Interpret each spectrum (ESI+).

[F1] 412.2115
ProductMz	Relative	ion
104.1068	648	C5H14NO+
184.0732	1000	C5H15NO4P+
185.0792	59
229.1452	51
394.1973	49
412.2076	179	precursor
Ion C17H35NO8P+, likely [M+H]+ of C17H34NO8P; structure open. Class: Glycerophospholipids. (p = 0.96). It comes off at 11.1 min.

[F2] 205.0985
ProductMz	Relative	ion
115.0550	26	C9H7+
117.0583	20
117.0695	20	C9H9+
118.0650	309	C8H8N+ (*c1c[nH]c2ccccc12)
119.0683	23
130.0648	36	C9H8N+ indolylmethyl (quinolinium)
132.0808	98	C9H10N+ (*Cc1c[nH]c2ccccc12)
142.0640	39
143.0721	54
144.0806	240	C10H10N+
145.0840	24
146.0600	1000	C9H8NO+
147.0634	102
159.0919	103	C10H11N2+ tryptophan immonium
170.0602	87	C11H8NO+
188.0707	268	C11H10NO2+
189.0735	39
C11H12N2O2, seen as [M+H]+. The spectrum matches Tryptophan, NC(Cc1c[nH]c2ccccc12)C(=O)O (MSI level 2). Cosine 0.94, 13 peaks. It comes off at 5.1 min.

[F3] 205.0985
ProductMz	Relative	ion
118.0647	380	C8H8N+ (*c1c[nH]c2ccccc12)
130.0653	41	C9H8N+ indolylmethyl (quinolinium)
132.0806	139	C9H10N+ (*Cc1c[nH]c2ccccc12)
142.0657	65	C10H8N+
143.0719	53
144.0810	283	C10H10N+
146.0600	1000	C9H8NO+
147.0638	147
159.0912	138	C10H11N2+ tryptophan immonium
170.0603	109	C11H8NO+
188.0706	255	C11H10NO2+
189.0743	56
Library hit: Tryptophan; C11H12N2O2; [M+H]+; NC(Cc1c[nH]c2ccccc12)C(=O)O. (Organoheterocyclic compounds > Indoles and derivatives). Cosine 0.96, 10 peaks. It comes off at 4.6 min.

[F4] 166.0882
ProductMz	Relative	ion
91.0538	20
93.0697	32	C7H9+
103.0540	276	C8H7+
104.0570	25
107.0489	31	C7H7O+
120.0808	1000	C8H10N+
121.0840	109
Level 2: Phenylalanine | C9H11NO2 | [M+H]+ | C(N)(Cc1ccccc1)C(=O)O. Belongs to Organic acids and derivatives / Carboxylic acids and derivatives. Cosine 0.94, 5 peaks. It comes off at 3.2 min.

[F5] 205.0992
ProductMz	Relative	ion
115.0543	36
118.0650	362	C8H8N+ (*c1c[nH]c2ccccc12)
130.0650	38	C9H8N+ indolylmethyl (quinolinium)
132.0804	107	C9H10N+ (*Cc1c[nH]c2ccccc12)
142.0649	55	C10H8N+
143.0727	80
144.0808	275	C10H10N+
145.0833	31
146.0601	1000	C9H8NO+
147.0634	104
159.0919	146	C10H11N2+ tryptophan immonium
170.0599	86	C11H8NO+
188.0704	308	C11H10NO2+
189.0745	44
C11H12N2O2, seen as [M+H]+. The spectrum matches Tryptophan, c1ccc2[nH]cc(CC(N)C(=O)O)c2c1 (MSI level 2). (Organoheterocyclic compounds / Indoles and derivatives). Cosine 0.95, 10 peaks. It comes off at 4.7 min.

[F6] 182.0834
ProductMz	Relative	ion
91.0539	529	C7H7+ benzyl/tropylium
92.0574	44
95.0492	222	C6H7O+ (*c1ccc(O)cc1)
103.0538	31
107.0493	46	C7H7O+ hydroxybenzyl
109.0643	30
118.0655	45	C8H8N+
119.0488	692	C8H7O+
120.0528	60
121.0636	24
123.0441	792	C7H7O2+
124.0471	68
124.9991	61
136.0758	1000	C8H10NO+ tyrosine immonium
137.0786	101
147.0437	155	C9H7O2+
148.0473	25
165.0547	68	C9H9O3+
Best structure, with high confidence: Tyrosine, NC(Cc1ccc(O)cc1)C(=O)O (C9H11NO3, [M+H]+). Class: Carboxylic acids and derivatives. (p = 0.90). It comes off at 2.6 min.
Structure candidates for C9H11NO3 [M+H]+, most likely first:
Tyrosine, NC(Cc1ccc(O)cc1)C(=O)O (90%)
something else (10%)

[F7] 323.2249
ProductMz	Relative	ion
91.0536	177	C7H7+
93.0694	248	C7H9+
95.0853	197	C7H11+
105.0697	208	C8H9+
107.0483	218	C7H7O+
107.0850	232	C8H11+
109.0646	1000	C7H9O+
109.1009	171	C8H13+
117.0705	129	C9H9+
119.0855	206	C9H11+
121.1006	292	C9H13+
123.0797	128	C8H11O+
131.0855	221	C10H11+
133.1013	239	C10H13+
135.0805	291	C9H11O+
135.1169	366	C10H15+
137.0961	148
145.1010	183	C11H13+
147.1159	151	C11H15+
149.0964	195	C10H13O+
149.1324	242	C11H17+
159.1169	234	C12H15+
161.0967	167	C11H13O+
177.1276	143
215.1791	163
233.1534	204
233.1894	215
305.2114	207	C19H29O3+
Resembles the [M+H]+ spectrum of Normethandrone (CC1(O)CCC2C3CCC4=CC(=O)CCC4C3CCC21C, m/z 289.2162); the precursor differs by +H2O2. 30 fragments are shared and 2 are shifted. Likely C19H30O4, observed as [M+H]+. The link is tentative. It comes off at 20.5 min.

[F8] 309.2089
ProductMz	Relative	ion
91.0536	45	C7H7+
93.0694	70	C7H9+
95.0851	53	C7H11+
105.0696	49	C8H9+
107.0487	57	C7H7O+
107.0848	62	C8H11+
109.0646	1000	C7H9O+
110.0683	88
119.0850	37
121.1013	96	C9H13+
123.0799	58	C8H11O+
125.0961	35
131.0850	52	C10H11+
133.1010	44	C10H13+
135.0798	106	C9H11O+
135.1169	55	C10H15+
139.1118	60	C9H15O+
145.1005	38
149.0966	66	C10H13O+
159.1168	61	C12H15+
161.0956	41	C11H13O+
167.1064	49	C10H15O2+
187.1119	43
217.1590	58	C15H21O+
273.1842	70	C18H25O2+
291.1955	188	C18H27O3+
292.1978	44
309.2062	87	precursor
The ion is C18H29O4+. (p = 0.98). It comes off at 18.9 min.

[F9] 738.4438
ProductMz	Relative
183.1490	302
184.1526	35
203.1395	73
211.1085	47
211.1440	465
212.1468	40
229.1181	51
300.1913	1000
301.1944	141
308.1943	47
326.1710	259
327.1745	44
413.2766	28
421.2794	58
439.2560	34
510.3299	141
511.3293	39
Not annotated. It comes off at 16.6 min.

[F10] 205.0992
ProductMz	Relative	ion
117.0692	30	C9H9+
118.0647	315	C8H8N+ (*c1c[nH]c2ccccc12)
119.0685	21
130.0658	33	C9H8N+ indolylmethyl (quinolinium)
132.0810	96	C9H10N+ (*Cc1c[nH]c2ccccc12)
142.0659	51	C10H8N+
143.0732	64
144.0809	282	C10H10N+
145.0847	29
146.0602	1000	C9H8NO+
147.0627	117
159.0914	109	C10H11N2+ tryptophan immonium
170.0595	76	C11H8NO+
188.0706	258	C11H10NO2+
189.0733	46
[M+H]+ of Tryptophan (C11H12N2O2); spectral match. NC(Cc1c[nH]c2ccccc12)C(=O)O Isomers are not excluded. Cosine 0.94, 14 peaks. It comes off at 5.0 min.

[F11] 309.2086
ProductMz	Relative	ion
91.0534	62	C7H7+
93.0696	64	C7H9+
95.0855	61	C7H11+
105.0710	42
107.0487	43	C7H7O+
107.0851	96	C8H11+
109.0644	1000	C7H9O+
109.1004	54	C8H13+
110.0678	79
119.0852	64	C9H11+
121.0648	70	C8H9O+
121.1011	149	C9H13+
123.0794	70	C8H11O+
125.0958	84	C8H13O+
131.0854	57	C10H11+
133.1006	53	C10H13+
135.0806	65	C9H11O+
137.0959	52	C9H13O+
139.1116	41	C9H15O+
145.1010	79	C11H13+
147.1161	45	C11H15+
149.0954	90	C10H13O+
161.0950	47
163.1119	47	C11H15O+
233.1518	41
273.1842	58	C18H25O2+
289.1783	53
291.1958	59	C18H27O3+
The ion is C18H29O4+. (p = 0.98). It comes off at 18.7 min.

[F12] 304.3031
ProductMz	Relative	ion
91.0541	350	C7H7+
105.0703	54	C8H9+
109.0657	39
119.0855	32	C9H11+
133.1003	38	C10H13+
212.2373	338	C14H30N+
213.2422	52
289.1780	35
304.3005	1000	precursor
Benzododecinium, CCCCCCCCCCCC[N+](C)(C)Cc1ccccc1 or a close isomer (C21H38N, [M]+). Class: Benzene and substituted derivatives. (p = 0.94). It comes off at 18.2 min.
Structure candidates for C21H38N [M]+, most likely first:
Benzododecinium, CCCCCCCCCCCC[N+](C)(C)Cc1ccccc1 (94%)
something else (6%)

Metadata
Source given for the study: freshwater phytoplankton environmental sample
Mass spectrometer: impact
Method: C18 reversed-phase, ESI positive, Bruker Impact HD QTOF
Extract: 75% methanol in water
Setting: eutrophic fishpond
Material: plankton net biomass from pond surface water
Dataset: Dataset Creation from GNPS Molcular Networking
